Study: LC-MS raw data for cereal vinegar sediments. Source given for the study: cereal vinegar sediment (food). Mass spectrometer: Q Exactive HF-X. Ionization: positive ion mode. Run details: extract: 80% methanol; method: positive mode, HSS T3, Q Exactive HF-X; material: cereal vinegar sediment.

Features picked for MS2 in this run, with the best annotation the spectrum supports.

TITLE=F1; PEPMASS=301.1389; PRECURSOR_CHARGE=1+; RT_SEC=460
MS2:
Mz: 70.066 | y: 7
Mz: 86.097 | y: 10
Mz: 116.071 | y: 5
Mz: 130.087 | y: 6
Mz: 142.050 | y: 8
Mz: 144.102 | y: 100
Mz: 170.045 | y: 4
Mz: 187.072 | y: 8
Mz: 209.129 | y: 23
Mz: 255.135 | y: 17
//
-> Best ion formula, uncertain: C13H21N2O6+. Another ion of the same compound would help confirm this.
Peak assignments: 70.066 C4H8N+; 86.097 C5H12N+; 116.071 C5H10NO2+ loss of C8H11NO4; 130.087 C6H12NO2+ loss of C7H9NO4; 142.050 C6H8NO3+ loss of C7H13NO3; 144.102 C7H14NO2+ loss of C6H7NO4; 170.045 C7H8NO4+ loss of C6H13NO2; 187.072 C7H11N2O4+ loss of C6H10O2; 209.129 C11H17N2O2+ loss of C2H4O4; 255.135 C12H19N2O4+ loss of CH2O2

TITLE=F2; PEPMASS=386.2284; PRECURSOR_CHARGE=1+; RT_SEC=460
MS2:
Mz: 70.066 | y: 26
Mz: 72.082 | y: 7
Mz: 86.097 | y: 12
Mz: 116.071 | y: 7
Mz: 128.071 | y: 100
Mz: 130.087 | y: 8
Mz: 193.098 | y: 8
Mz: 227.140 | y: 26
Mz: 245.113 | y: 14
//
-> Ion formula C18H32N3O6+; adduct and structure open.
Peak assignments: 70.066 C4H8N+; 72.082 C4H10N+; 86.097 C5H12N+; 116.071 C5H10NO2+; 128.071 C6H10NO2+; 130.087 C6H12NO2+; 193.098 C10H13N2O2+ loss of C8H19NO4; 227.140 C11H19N2O3+ loss of C7H13NO3

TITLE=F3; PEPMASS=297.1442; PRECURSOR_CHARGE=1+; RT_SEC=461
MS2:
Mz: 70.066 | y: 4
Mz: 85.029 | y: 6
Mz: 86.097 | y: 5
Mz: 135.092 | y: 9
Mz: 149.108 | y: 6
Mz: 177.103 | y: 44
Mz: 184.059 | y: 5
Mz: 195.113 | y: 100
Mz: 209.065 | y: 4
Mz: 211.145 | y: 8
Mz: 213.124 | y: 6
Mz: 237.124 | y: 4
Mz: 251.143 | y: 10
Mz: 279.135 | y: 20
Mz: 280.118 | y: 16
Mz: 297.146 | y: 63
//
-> Ion formula C14H21N2O5+; adduct and structure open.
Peak assignments: 70.066 C4H8N+; 85.029 C4H5O2+; 86.097 C5H12N+; 135.092 C8H11N2+ loss of C6H10O5; 149.108 C9H13N2+ loss of C5H8O5; 177.103 C10H13N2O+ loss of C4H8O4; 195.113 C10H15N2O2+ loss of C4H6O3; 211.145 C11H19N2O2+ loss of C3H2O3; 213.124 C10H17N2O3+ loss of C4H4O2; 237.124 C12H17N2O3+ loss of C2H4O2; 279.135 C14H19N2O4+ loss of H2O; 297.146 C14H21N2O5+ (precursor)

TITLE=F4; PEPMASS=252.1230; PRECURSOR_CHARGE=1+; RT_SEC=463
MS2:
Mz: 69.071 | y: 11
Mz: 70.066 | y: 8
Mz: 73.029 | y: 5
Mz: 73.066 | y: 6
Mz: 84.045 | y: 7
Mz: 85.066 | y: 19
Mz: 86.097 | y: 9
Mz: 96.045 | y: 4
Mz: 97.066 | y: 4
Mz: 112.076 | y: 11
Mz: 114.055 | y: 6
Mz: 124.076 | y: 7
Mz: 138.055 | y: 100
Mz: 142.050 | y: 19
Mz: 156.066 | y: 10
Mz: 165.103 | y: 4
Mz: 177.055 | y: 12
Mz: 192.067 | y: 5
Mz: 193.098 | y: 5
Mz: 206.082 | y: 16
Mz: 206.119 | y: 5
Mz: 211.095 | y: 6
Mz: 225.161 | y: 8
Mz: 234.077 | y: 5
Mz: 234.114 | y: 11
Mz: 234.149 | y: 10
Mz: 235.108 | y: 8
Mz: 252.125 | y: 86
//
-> Likely formula C13H17NO4 ([M+H]+, ion C13H18NO4+).
Peak assignments: 69.071 C5H9+ loss of C8H9NO4; 70.066 C4H8N+ loss of C9H10O4; 73.029 C3H5O2+ loss of C10H13NO2; 73.066 C4H9O+ loss of C9H9NO3; 84.045 C4H6NO+ loss of C9H12O3; 85.066 C5H9O+ loss of C8H9NO3; 86.097 C5H12N+ loss of C8H6O4; 96.045 C5H6NO+ loss of C8H12O3; 97.066 C6H9O+ loss of C7H9NO3; 112.076 C6H10NO+ loss of C7H8O3; 114.055 C5H8NO2+ loss of C8H10O2; 124.076 C7H10NO+ loss of C6H8O3; 138.055 C7H8NO2+ loss of C6H10O2; 142.050 C6H8NO3+ loss of C7H10O; 156.066 C7H10NO3+ loss of C6H8O; 177.055 C10H9O3+ loss of C3H9NO; 192.067 C10H10NO3+ loss of C3H8O; 206.082 C11H12NO3+ loss of C2H6O; 206.119 C12H16NO2+ loss of CH2O2; 234.114 C13H16NO3+ loss of H2O; 252.125 C13H18NO4+ (precursor)

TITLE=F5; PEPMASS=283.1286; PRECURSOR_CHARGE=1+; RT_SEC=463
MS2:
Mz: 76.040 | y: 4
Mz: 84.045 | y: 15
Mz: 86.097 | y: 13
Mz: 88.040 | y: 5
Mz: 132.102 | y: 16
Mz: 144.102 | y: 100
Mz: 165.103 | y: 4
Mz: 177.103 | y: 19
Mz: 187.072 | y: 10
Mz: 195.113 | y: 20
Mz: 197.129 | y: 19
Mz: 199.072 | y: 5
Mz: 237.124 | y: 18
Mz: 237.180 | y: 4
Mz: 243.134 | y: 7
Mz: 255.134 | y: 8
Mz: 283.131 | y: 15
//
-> Ion formula C13H19N2O5+; adduct and structure open.
Peak assignments: 76.040 C2H6NO2+; 84.045 C4H6NO+ loss of C9H13NO4; 86.097 C5H12N+ loss of C8H7NO5; 88.040 C3H6NO2+ loss of C10H13NO3; 132.102 C6H14NO2+ loss of C7H5NO3; 144.102 C7H14NO2+ loss of C6H5NO3; 165.103 C9H13N2O+ loss of C4H6O4; 177.103 C10H13N2O+ loss of C3H6O4; 187.072 C7H11N2O4+ loss of C6H8O; 195.113 C10H15N2O2+ loss of C3H4O3; 197.129 C10H17N2O2+ loss of C3H2O3; 199.072 C8H11N2O4+ loss of C5H8O; 237.124 C12H17N2O3+ loss of CH2O2; 255.134 C12H19N2O4+ loss of CO; 283.131 C13H19N2O5+ (precursor)

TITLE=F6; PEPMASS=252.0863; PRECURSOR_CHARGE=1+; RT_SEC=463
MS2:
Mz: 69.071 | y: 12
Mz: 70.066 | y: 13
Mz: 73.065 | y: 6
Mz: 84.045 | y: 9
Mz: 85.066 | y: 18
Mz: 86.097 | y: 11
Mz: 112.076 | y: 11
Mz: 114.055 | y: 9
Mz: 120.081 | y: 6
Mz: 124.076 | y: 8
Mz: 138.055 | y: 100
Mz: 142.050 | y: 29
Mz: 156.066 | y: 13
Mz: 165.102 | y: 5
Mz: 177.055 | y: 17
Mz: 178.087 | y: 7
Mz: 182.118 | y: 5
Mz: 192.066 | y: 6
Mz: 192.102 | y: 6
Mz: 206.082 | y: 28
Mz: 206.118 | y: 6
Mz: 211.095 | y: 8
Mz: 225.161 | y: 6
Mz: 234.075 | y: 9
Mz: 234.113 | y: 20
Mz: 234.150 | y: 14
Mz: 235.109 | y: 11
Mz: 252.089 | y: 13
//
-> Likely formula C12H13NO5 ([M+H]+, ion C12H14NO5+).
Peak assignments: 69.071 C5H9+ loss of C7H5NO5; 70.066 C4H8N+ loss of C8H6O5; 73.065 C4H9O+ loss of C8H5NO4; 84.045 C4H6NO+ loss of C8H8O4; 85.066 C5H9O+ loss of C7H5NO4; 112.076 C6H10NO+ loss of C6H4O4; 114.055 C5H8NO2+ loss of C7H6O3; 120.081 C8H10N+ loss of C4H4O5; 124.076 C7H10NO+ loss of C5H4O4; 138.055 C7H8NO2+ loss of C5H6O3; 142.050 C6H8NO3+ loss of C6H6O2; 156.066 C7H10NO3+ loss of C5H4O2; 177.055 C10H9O3+ loss of C2H5NO2; 178.087 C10H12NO2+ loss of C2H2O3; 192.066 C10H10NO3+ loss of C2H4O2; 206.082 C11H12NO3+ loss of CH2O2; 252.089 C12H14NO5+ (precursor)

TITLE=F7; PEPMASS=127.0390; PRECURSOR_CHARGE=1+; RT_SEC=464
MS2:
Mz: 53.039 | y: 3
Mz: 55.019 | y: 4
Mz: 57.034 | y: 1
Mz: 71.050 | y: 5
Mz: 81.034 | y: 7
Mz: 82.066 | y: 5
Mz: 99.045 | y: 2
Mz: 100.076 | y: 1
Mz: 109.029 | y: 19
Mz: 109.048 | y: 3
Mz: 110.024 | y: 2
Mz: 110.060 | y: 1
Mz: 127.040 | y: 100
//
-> Ion formula C6H7O3+; adduct and structure open.
Peak assignments: 53.039 C4H5+ loss of C2H2O3; 55.019 C3H3O+ loss of C3H4O2; 57.034 C3H5O+ loss of C3H2O2; 71.050 C4H7O+ loss of C2O2; 81.034 C5H5O+ loss of CH2O2; 99.045 C5H7O2+ loss of CO; 109.029 C6H5O2+ loss of H2O; 127.040 C6H7O3+ (precursor)

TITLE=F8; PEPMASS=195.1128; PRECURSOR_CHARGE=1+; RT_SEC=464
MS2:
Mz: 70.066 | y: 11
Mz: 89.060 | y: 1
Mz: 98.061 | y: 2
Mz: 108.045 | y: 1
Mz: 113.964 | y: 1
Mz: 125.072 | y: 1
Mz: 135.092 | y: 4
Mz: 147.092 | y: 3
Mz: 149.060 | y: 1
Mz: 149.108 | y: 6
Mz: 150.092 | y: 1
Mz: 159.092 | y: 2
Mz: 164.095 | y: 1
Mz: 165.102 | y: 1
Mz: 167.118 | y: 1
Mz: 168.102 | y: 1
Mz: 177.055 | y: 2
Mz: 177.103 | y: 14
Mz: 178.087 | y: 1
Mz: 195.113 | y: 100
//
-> Ion formula C10H15N2O2+; adduct and structure open.
Peak assignments: 70.066 C4H8N+ loss of C6H7NO2; 98.061 C5H8NO+ loss of C5H7NO; 108.045 C6H6NO+ loss of C4H9NO; 125.072 C6H9N2O+ loss of C4H6O; 135.092 C8H11N2+ loss of C2H4O2; 147.092 C9H11N2+ loss of CH4O2; 149.060 C9H9O2+ loss of CH6N2; 149.108 C9H13N2+ loss of CH2O2; 150.092 C9H12NO+ loss of CH3NO; 159.092 C10H11N2+ loss of 2 H2O; 165.102 C9H13N2O+ loss of CH2O; 167.118 C9H15N2O+ loss of CO; 168.102 C9H14NO2+ loss of HCN; 177.103 C10H13N2O+ loss of H2O; 178.087 C10H12NO2+ loss of NH3; 195.113 C10H15N2O2+ (precursor)

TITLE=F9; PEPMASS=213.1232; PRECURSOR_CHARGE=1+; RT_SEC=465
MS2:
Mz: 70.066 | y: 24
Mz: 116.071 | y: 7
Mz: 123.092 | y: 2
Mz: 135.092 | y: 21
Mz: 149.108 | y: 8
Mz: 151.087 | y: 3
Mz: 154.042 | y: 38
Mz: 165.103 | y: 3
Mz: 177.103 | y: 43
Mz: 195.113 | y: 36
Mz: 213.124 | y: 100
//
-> Likely formula C10H16N2O3 ([M+H]+, ion C10H17N2O3+). Class: Diazines.
Peak assignments: 70.066 C4H8N+ loss of C6H9NO3; 116.071 C5H10NO2+ loss of C5H7NO; 123.092 C7H11N2+ loss of C3H6O3; 135.092 C8H11N2+ loss of C2H6O3; 149.108 C9H13N2+ loss of CH2O2 + H2O; 151.087 C8H11N2O+ loss of C2H6O2; 165.103 C9H13N2O+ loss of CH4O2; 177.103 C10H13N2O+ loss of 2 H2O; 195.113 C10H15N2O2+ loss of H2O; 213.124 C10H17N2O3+ (precursor)
Chance of each structure for C10H16N2O3 [M+H]+: Cc1cnc(C)c(CC(O)C(O)CO)n1 (in silico) 0.08; 4-(5,6-dimethylpyrazin-2-yl)butane-1,2,3-triol, Cc1ncc(CC(O)C(O)CO)nc1C 0.07; Cc1cnc(CC(O)C(O)CO)c(C)n1 (in silico) 0.04; other 0.81

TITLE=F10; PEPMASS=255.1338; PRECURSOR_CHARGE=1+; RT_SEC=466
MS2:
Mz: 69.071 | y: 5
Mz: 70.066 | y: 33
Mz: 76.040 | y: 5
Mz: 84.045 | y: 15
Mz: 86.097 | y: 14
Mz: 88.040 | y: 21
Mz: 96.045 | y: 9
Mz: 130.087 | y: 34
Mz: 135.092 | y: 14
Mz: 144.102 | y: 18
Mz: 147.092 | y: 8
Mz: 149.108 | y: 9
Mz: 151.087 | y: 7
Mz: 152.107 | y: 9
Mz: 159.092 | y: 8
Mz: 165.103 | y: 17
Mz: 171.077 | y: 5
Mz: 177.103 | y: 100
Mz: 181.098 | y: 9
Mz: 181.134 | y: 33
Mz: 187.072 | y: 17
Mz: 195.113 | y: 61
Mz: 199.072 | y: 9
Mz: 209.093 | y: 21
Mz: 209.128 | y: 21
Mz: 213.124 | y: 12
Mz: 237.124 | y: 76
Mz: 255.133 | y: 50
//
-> Ion formula C12H19N2O4+; adduct and structure open.
Peak assignments: 69.071 C5H9+ loss of C7H10N2O4; 70.066 C4H8N+ loss of C8H11NO4; 76.040 C2H6NO2+ loss of C10H13NO2; 84.045 C4H6NO+ loss of C8H13NO3; 86.097 C5H12N+ loss of C7H7NO4; 88.040 C3H6NO2+ loss of C9H13NO2; 96.045 C5H6NO+ loss of C7H13NO3; 130.087 C6H12NO2+ loss of C6H7NO2; 135.092 C8H11N2+ loss of C4H8O4; 144.102 C7H14NO2+ loss of C5H5NO2; 147.092 C9H11N2+ loss of C3H8O4; 149.108 C9H13N2+ loss of C3H6O4; 151.087 C8H11N2O+ loss of C4H8O3; 152.107 C9H14NO+ loss of C3H5NO3; 159.092 C10H11N2+ loss of C2H8O4; 165.103 C9H13N2O+ loss of C3H6O3; 171.077 C7H11N2O3+ loss of C5H8O; 177.103 C10H13N2O+ loss of C2H6O3; 181.098 C9H13N2O2+ loss of C3H6O2; 181.134 C10H17N2O+ loss of C2H2O3; 187.072 C7H11N2O4+ loss of C5H8; 195.113 C10H15N2O2+ loss of C2H4O2; 199.072 C8H11N2O4+ loss of C4H8; 209.093 C10H13N2O3+ loss of C2H6O; 213.124 C10H17N2O3+ loss of C2H2O; 237.124 C12H17N2O3+ loss of H2O; 255.133 C12H19N2O4+ (precursor)

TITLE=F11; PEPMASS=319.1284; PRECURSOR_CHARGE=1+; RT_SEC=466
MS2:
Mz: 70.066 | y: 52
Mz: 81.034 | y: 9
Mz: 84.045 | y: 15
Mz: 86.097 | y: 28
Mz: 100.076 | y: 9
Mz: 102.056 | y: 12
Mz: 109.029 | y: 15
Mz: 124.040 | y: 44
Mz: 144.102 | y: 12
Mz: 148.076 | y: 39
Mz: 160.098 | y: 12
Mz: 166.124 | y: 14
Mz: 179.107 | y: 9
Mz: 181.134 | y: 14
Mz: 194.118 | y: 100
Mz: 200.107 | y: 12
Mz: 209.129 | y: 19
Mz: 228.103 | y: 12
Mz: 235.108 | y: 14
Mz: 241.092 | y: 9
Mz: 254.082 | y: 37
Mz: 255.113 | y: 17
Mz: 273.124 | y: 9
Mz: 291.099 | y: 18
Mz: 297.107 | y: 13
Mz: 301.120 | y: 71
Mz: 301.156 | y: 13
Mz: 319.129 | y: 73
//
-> Likely formula C16H18N2O5 ([M+H]+, ion C16H19N2O5+).
Peak assignments: 70.066 C4H8N+; 81.034 C5H5O+; 84.045 C4H6NO+; 86.097 C5H12N+; 100.076 C5H10NO+; 102.056 C4H8NO2+; 109.029 C6H5O2+; 124.040 C6H6NO2+ loss of C10H13NO3; 144.102 C7H14NO2+ loss of C9H5NO3; 148.076 C9H10NO+ loss of C7H9NO4; 160.098 C7H14NO3+ loss of C9H5NO2; 166.124 C10H16NO+ loss of C6H3NO4; 179.107 C11H15O2+ loss of C5H4N2O3; 194.118 C11H16NO2+ loss of C5H3NO3; 200.107 C13H14NO+ loss of C3H5NO4; 228.103 C14H14NO2+ loss of C2H5NO3; 235.108 C12H15N2O3+ loss of C4H4O2; 254.082 C15H12NO3+ loss of CH7NO2; 255.113 C15H15N2O2+ loss of CH2O2 + H2O; 273.124 C15H17N2O3+ loss of CH2O2; 291.099 C14H15N2O5+ loss of C2H4; 301.120 C16H17N2O4+ loss of H2O; 319.129 C16H19N2O5+ (precursor)

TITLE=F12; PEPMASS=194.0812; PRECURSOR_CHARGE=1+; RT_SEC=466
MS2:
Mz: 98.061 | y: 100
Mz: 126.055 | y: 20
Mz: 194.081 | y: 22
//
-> Best ion formula, uncertain: C10H12NO3+.
Peak assignments: 98.061 C5H8NO+ loss of C5H4O2; 126.055 C6H8NO2+ loss of C4H4O; 194.081 C10H12NO3+ (precursor)

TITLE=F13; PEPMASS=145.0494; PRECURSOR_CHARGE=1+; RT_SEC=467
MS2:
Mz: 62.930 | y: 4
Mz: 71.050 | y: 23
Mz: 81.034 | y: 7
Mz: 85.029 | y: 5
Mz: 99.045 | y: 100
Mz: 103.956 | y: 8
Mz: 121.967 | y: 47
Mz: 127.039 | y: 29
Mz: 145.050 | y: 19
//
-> Ion formula C6H9O4+; adduct and structure open.
Peak assignments: 71.050 C4H7O+ loss of C2H2O3; 81.034 C5H5O+ loss of CH2O2 + H2O; 85.029 C4H5O2+ loss of C2H4O2; 99.045 C5H7O2+ loss of CH2O2; 127.039 C6H7O3+ loss of H2O; 145.050 C6H9O4+ (precursor)

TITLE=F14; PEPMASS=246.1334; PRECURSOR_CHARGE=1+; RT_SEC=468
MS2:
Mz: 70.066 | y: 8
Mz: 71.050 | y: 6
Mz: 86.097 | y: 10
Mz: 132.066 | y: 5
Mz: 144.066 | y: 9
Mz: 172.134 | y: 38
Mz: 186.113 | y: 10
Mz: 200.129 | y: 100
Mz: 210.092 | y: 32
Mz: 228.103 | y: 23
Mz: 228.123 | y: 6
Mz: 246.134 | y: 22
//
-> Likely formula C11H19NO5 ([M+H]+, ion C11H20NO5+). Class: Carboxylic acids and derivatives.
Peak assignments: 70.066 C4H8N+ loss of C7H12O5; 71.050 C4H7O+ loss of C7H13NO4; 86.097 C5H12N+ loss of C6H8O5; 132.066 C5H10NO3+ loss of C6H10O2; 144.066 C6H10NO3+ loss of C5H10O2; 172.134 C9H18NO2+ loss of C2H2O3; 186.113 C9H16NO3+ loss of C2H4O2; 200.129 C10H18NO3+ loss of CH2O2; 246.134 C11H20NO5+ (precursor)

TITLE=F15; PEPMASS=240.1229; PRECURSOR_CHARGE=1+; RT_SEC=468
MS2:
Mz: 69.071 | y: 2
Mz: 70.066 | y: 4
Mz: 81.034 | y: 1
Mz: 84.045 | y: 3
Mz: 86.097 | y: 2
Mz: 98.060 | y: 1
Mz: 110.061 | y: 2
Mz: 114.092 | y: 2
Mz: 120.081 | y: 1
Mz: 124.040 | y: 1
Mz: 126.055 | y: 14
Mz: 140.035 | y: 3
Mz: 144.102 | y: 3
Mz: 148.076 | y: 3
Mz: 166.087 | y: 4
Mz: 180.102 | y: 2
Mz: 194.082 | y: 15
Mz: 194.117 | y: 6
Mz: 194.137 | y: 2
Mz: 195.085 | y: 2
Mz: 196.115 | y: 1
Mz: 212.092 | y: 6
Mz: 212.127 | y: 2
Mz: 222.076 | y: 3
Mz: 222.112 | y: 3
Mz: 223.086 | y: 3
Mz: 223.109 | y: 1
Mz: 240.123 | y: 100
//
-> Likely formula C12H17NO4 ([M+H]+, ion C12H18NO4+).
Peak assignments: 69.071 C5H9+ loss of C7H9NO4; 70.066 C4H8N+ loss of C8H10O4; 81.034 C5H5O+ loss of C7H13NO3; 84.045 C4H6NO+ loss of C8H12O3; 86.097 C5H12N+ loss of C7H6O4; 98.060 C5H8NO+ loss of C7H10O3; 110.061 C6H8NO+ loss of C6H10O3; 114.092 C6H12NO+ loss of C6H6O3; 120.081 C8H10N+ loss of C4H8O4; 124.040 C6H6NO2+ loss of C6H12O2; 126.055 C6H8NO2+ loss of C6H10O2; 140.035 C6H6NO3+ loss of C6H12O; 144.102 C7H14NO2+ loss of C5H4O2; 148.076 C9H10NO+ loss of C3H8O3; 166.087 C9H12NO2+ loss of C3H6O2; 180.102 C10H14NO2+ loss of C2H4O2; 194.082 C10H12NO3+ loss of C2H6O; 212.092 C10H14NO4+ loss of C2H4; 240.123 C12H18NO4+ (precursor)

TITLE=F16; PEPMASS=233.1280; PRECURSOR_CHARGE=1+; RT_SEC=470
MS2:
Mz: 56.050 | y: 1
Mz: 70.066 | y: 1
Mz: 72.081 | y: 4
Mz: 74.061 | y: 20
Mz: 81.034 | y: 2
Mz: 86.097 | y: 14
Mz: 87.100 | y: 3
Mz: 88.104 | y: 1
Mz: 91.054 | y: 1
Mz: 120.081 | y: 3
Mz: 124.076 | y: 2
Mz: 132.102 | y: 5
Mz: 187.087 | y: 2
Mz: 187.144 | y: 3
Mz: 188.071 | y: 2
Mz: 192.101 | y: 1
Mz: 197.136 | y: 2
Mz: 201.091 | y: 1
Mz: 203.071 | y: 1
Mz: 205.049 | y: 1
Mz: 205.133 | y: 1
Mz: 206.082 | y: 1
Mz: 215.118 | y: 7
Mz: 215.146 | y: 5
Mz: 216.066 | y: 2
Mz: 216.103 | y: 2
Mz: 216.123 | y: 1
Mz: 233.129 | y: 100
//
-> Ion formula C13H17N2O2+; adduct and structure open.
Peak assignments: 56.050 C3H6N+ loss of C10H11NO2; 70.066 C4H8N+ loss of C9H9NO2; 72.081 C4H10N+ loss of C9H7NO2; 74.061 C3H8NO+ loss of C10H9NO; 81.034 C5H5O+ loss of C8H12N2O; 86.097 C5H12N+ loss of C8H5NO2; 91.054 C7H7+ loss of C6H10N2O2; 120.081 C8H10N+ loss of C5H7NO2; 124.076 C7H10NO+ loss of C6H7NO; 187.087 C11H11N2O+ loss of C2H6O; 188.071 C11H10NO2+ loss of C2H7N; 205.133 C12H17N2O+ loss of CO; 216.103 C13H14NO2+ loss of NH3; 233.129 C13H17N2O2+ (precursor)

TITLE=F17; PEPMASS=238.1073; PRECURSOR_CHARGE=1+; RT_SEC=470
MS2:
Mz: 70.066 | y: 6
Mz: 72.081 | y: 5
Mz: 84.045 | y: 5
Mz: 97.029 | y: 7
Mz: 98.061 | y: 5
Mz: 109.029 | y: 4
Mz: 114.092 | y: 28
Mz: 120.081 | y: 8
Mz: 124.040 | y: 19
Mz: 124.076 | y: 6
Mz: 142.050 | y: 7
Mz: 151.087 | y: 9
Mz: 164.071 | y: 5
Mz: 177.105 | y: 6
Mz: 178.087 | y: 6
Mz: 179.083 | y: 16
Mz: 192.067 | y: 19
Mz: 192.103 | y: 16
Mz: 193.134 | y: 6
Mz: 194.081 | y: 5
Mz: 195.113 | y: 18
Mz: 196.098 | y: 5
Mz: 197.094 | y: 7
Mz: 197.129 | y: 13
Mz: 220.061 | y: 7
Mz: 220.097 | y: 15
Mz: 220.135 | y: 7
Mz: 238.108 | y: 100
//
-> Ion formula C12H16NO4+; adduct and structure open.
Peak assignments: 70.066 C4H8N+ loss of C8H8O4; 72.081 C4H10N+ loss of C8H6O4; 84.045 C4H6NO+ loss of C8H10O3; 97.029 C5H5O2+ loss of C7H11NO2; 98.061 C5H8NO+ loss of C7H8O3; 109.029 C6H5O2+ loss of C6H11NO2; 114.092 C6H12NO+ loss of C6H4O3; 120.081 C8H10N+ loss of C4H6O4; 124.040 C6H6NO2+ loss of C6H10O2; 124.076 C7H10NO+ loss of C5H6O3; 142.050 C6H8NO3+ loss of C6H8O; 164.071 C9H10NO2+ loss of C3H6O2; 178.087 C10H12NO2+ loss of C2H4O2; 192.067 C10H10NO3+ loss of C2H6O; 192.103 C11H14NO2+ loss of CH2O2; 196.098 C10H14NO3+ loss of C2H2O; 220.097 C12H14NO3+ loss of H2O; 238.108 C12H16NO4+ (precursor)

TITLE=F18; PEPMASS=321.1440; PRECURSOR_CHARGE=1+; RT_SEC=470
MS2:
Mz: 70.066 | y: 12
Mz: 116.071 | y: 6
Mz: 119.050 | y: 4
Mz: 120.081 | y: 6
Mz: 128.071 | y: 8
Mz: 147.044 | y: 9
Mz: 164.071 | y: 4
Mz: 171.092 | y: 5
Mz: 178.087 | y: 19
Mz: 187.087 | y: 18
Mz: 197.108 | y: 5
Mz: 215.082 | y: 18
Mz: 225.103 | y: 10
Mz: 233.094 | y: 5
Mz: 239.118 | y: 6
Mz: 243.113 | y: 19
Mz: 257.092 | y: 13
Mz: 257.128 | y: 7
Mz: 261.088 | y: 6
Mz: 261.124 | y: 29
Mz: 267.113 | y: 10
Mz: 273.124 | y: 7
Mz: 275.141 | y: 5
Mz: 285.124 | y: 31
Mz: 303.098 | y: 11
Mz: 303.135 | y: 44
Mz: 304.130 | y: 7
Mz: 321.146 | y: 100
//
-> Best ion formula, uncertain: C16H21N2O5+.
Peak assignments: 70.066 C4H8N+; 116.071 C5H10NO2+; 119.050 C8H7O+; 120.081 C8H10N+; 128.071 C6H10NO2+ loss of C10H11NO3; 147.044 C9H7O2+ loss of C7H14N2O3; 164.071 C9H10NO2+ loss of C7H11NO3; 171.092 C11H11N2+ loss of C5H10O5; 178.087 C10H12NO2+ loss of C6H9NO3; 187.087 C11H11N2O+ loss of C5H10O4; 197.108 C13H13N2+ loss of C3H8O5; 215.082 C12H11N2O2+ loss of C4H10O3; 225.103 C14H13N2O+ loss of C2H8O4; 233.094 C12H13N2O3+ loss of C4H8O2; 243.113 C14H15N2O2+ loss of C2H6O3; 261.088 C13H13N2O4+ loss of C3H8O; 261.124 C14H17N2O3+ loss of C2H4O2; 267.113 C16H15N2O2+ loss of 3 H2O; 273.124 C15H17N2O3+ loss of CH4O2; 275.141 C15H19N2O3+ loss of CH2O2; 285.124 C16H17N2O3+ loss of 2 H2O; 303.135 C16H19N2O4+ loss of H2O; 321.146 C16H21N2O5+ (precursor)

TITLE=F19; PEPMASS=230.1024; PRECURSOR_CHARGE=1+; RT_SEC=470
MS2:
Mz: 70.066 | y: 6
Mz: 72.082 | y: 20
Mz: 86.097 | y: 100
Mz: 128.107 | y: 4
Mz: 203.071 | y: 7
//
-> Likely formula C10H15NO5 ([M+H]+, ion C10H16NO5+). Class: Carboxylic acids and derivatives.
Peak assignments: 70.066 C4H8N+ loss of C6H8O5; 72.082 C4H10N+ loss of C6H6O5; 86.097 C5H12N+ loss of C5H4O5; 128.107 C7H14NO+ loss of C3H2O4

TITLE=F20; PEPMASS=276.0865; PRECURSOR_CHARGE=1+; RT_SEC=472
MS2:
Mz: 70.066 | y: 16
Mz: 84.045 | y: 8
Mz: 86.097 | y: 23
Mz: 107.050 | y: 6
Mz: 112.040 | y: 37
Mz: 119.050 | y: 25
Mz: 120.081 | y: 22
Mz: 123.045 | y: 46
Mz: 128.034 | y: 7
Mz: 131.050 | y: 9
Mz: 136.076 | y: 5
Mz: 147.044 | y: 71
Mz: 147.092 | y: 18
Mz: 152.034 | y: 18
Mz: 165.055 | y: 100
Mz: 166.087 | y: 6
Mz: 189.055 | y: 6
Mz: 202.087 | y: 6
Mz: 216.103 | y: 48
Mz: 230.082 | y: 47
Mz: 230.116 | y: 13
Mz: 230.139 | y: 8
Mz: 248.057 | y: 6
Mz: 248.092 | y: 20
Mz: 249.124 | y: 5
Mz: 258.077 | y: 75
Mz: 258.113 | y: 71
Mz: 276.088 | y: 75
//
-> Likely formula C14H13NO5 ([M+H]+, ion C14H14NO5+).
Peak assignments: 70.066 C4H8N+; 84.045 C4H6NO+ loss of C10H8O4; 107.050 C7H7O+ loss of C7H7NO4; 112.040 C5H6NO2+ loss of C9H8O3; 119.050 C8H7O+ loss of C6H7NO4; 120.081 C8H10N+ loss of C6H4O5; 123.045 C7H7O2+ loss of C7H7NO3; 128.034 C5H6NO3+ loss of C9H8O2; 131.050 C9H7O+ loss of C5H7NO4; 136.076 C8H10NO+ loss of C6H4O4; 147.044 C9H7O2+ loss of C5H7NO3; 152.034 C7H6NO3+ loss of C7H8O2; 165.055 C9H9O3+ loss of C5H5NO2; 189.055 C11H9O3+ loss of C3H5NO2; 202.087 C12H12NO2+ loss of C2H2O3; 230.082 C13H12NO3+ loss of CH2O2; 248.057 C12H10NO5+ loss of C2H4; 248.092 C13H14NO4+ loss of CO; 258.077 C14H12NO4+ loss of H2O; 276.088 C14H14NO5+ (precursor)

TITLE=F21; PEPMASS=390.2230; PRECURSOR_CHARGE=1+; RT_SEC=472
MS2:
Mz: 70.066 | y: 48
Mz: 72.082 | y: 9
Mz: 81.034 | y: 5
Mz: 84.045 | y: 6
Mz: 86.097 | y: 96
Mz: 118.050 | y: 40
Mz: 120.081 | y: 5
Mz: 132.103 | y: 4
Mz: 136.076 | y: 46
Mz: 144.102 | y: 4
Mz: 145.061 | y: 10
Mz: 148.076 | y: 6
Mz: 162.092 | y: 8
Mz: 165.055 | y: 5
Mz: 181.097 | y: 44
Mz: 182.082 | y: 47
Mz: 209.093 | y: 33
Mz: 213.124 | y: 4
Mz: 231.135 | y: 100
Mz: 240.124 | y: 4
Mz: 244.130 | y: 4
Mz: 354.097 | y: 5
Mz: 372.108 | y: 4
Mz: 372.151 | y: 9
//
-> Likely formula C17H31N3O7 ([M+H]+, ion C17H32N3O7+).
Peak assignments: 70.066 C4H8N+; 72.082 C4H10N+; 81.034 C5H5O+; 84.045 C4H6NO+; 86.097 C5H12N+; 118.050 C4H8NO3+; 120.081 C8H10N+; 132.103 C6H14NO2+; 136.076 C8H10NO+; 144.102 C7H14NO2+; 145.061 C5H9N2O3+; 148.076 C9H10NO+; 162.092 C10H12NO+; 165.055 C9H9O3+; 181.097 C9H13N2O2+; 182.082 C9H12NO3+; 209.093 C10H13N2O3+ loss of C7H19NO4; 213.124 C10H17N2O3+ loss of C7H15NO4; 231.135 C10H19N2O4+ loss of C7H13NO3; 240.124 C12H18NO4+ loss of C5H14N2O3; 244.130 C10H18N3O4+ loss of C7H14O3

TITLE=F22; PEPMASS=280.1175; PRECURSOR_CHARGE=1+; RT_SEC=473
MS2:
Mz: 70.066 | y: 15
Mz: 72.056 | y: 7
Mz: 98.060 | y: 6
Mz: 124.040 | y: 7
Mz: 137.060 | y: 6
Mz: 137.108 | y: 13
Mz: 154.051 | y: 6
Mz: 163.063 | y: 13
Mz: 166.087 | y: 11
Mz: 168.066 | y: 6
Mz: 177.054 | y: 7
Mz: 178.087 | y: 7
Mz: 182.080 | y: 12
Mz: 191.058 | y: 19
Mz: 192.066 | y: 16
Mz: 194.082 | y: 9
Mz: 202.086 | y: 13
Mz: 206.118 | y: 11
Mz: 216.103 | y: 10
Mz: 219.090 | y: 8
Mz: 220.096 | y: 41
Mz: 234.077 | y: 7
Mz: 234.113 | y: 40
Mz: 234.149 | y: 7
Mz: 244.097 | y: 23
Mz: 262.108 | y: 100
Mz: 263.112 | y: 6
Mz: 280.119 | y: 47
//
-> Ion formula C14H18NO5+; adduct and structure open.
Peak assignments: 70.066 C4H8N+; 98.060 C5H8NO+ loss of C9H10O4; 124.040 C6H6NO2+ loss of C8H12O3; 137.060 C8H9O2+ loss of C6H9NO3; 154.051 C7H8NO3+ loss of C7H10O2; 163.063 C9H9NO2+•; 166.087 C9H12NO2+ loss of C5H6O3; 168.066 C8H10NO3+ loss of C6H8O2; 177.054 C10H9O3+ loss of C4H9NO2; 178.087 C10H12NO2+ loss of C4H6O3; 191.058 C10H9NO3+•; 192.066 C10H10NO3+ loss of C4H8O2; 194.082 C10H12NO3+ loss of C4H6O2; 202.086 C12H12NO2+ loss of C2H6O3; 206.118 C12H16NO2+ loss of C2H2O3; 216.103 C13H14NO2+ loss of CH2O2 + H2O; 234.077 C12H12NO4+ loss of C2H6O; 234.113 C13H16NO3+ loss of CH2O2; 244.097 C14H14NO3+ loss of 2 H2O; 262.108 C14H16NO4+ loss of H2O; 280.119 C14H18NO5+ (precursor)
